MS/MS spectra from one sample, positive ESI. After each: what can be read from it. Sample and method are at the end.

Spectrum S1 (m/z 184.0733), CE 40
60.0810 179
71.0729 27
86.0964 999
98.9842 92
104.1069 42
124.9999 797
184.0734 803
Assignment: Composition C5H15NO4P+; not identified further. (p = 1.00). RT = 13.8 min.
Annotated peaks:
  60.0810: C3H10N+
  86.0964: C5H12N+ loss of H3PO4
  98.9842: H4O4P+ loss of C5H11N
  104.1069: C5H14NO+ loss of HPO3
  124.9999: C2H6O4P+ loss of C3H9N
  184.0734: C5H15NO4P+ (precursor)

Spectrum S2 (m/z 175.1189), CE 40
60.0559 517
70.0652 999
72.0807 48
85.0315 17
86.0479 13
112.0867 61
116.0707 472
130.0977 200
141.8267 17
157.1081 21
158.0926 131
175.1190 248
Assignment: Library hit: Arginine; C6H14N4O2; [M+H]+; C(=N)(N)NCCCC(N)C(=O)O. Belongs to Carboxylic acids and derivatives. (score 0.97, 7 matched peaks). RT = 14.7 min.
Annotated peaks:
  70.0652: C4H8N+
  72.0807: C4H10N+
  112.0867: C5H10N3+ loss of CH5NO2
  116.0707: C5H10NO2+ (piece *CCCC(N)C(=O)O)
  130.0977: C5H12N3O+ loss of CH3NO
  158.0926: C6H12N3O2+ loss of NH3
  175.1190: C6H15N4O2+ (precursor)

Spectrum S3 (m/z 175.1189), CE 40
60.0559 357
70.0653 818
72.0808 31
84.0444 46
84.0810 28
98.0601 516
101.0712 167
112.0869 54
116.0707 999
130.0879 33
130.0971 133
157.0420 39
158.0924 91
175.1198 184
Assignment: Tentative: Arginine (C6H14N4O2, [M+H]+), N=C(N)NCCCC(N)C(=O)O, or a close isomer. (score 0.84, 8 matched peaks). RT = 17.7 min.
Annotated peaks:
  70.0653: C4H8N+
  72.0808: C4H10N+
  98.0601: C5H8NO+ loss of CH7N3O
  112.0869: C5H10N3+ loss of CH5NO2
  116.0707: C5H10NO2+ loss of CH5N3
  130.0971: C5H12N3O+ loss of CH3NO
  158.0924: C6H12N3O2+ loss of NH3
  175.1198: C6H15N4O2+ (precursor)

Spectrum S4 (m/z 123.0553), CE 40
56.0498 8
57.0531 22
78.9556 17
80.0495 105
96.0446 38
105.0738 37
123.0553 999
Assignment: Best structure, with high confidence: Nicotinamide, NC(=O)c1cccnc1 (C6H6N2O, [M+H]+). Likely class: Pyridines and derivatives. (p = 0.91). RT = 18.3 min.
Annotated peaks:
  56.0498: C3H6N+ loss of C3HNO
  80.0495: C5H6N+ loss of HNCO
  96.0446: C5H6NO+ loss of HCN
  123.0553: C6H7N2O+ (precursor)
Candidates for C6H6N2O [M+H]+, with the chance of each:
  0.91 Nicotinamide, NC(=O)c1cccnc1
  0.09 not listed

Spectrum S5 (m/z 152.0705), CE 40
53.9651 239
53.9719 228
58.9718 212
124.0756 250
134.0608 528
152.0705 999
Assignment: Composition C8H10NO2+; not identified further. (p = 0.98). RT = 18.8 min.
Annotated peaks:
  124.0756: C7H10NO+ loss of CO
  134.0608: C8H8NO+ loss of H2O
  152.0705: C8H10NO2+ (precursor)
Candidates, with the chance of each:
  0.22 2-hydroxy-1,2,6,7-tetrahydrocyclopenta[b]pyridin-5-one, O=C1CCC2=C1C=CC(O)N2 as [M+H]+
  0.11 pyridoxine, Cc1ncc(CO)c(CO)c1O as [M+H-H2O]+
  0.05 1-azaspiro[4.4]non-2-ene-4,9-dione, O=C1C=CNC12CCCC2=O as [M+H]+
  0.62 not listed

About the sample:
Organism or sample type: Mus musculus
Acquired on: Thermo Q Exactive Plus Orbitrap
Study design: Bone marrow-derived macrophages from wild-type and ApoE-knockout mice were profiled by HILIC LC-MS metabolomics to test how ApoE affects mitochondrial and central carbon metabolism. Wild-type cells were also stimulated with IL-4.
Treatment: untreated
Material: bone marrow-derived macrophages
Genotype: wild type
Title: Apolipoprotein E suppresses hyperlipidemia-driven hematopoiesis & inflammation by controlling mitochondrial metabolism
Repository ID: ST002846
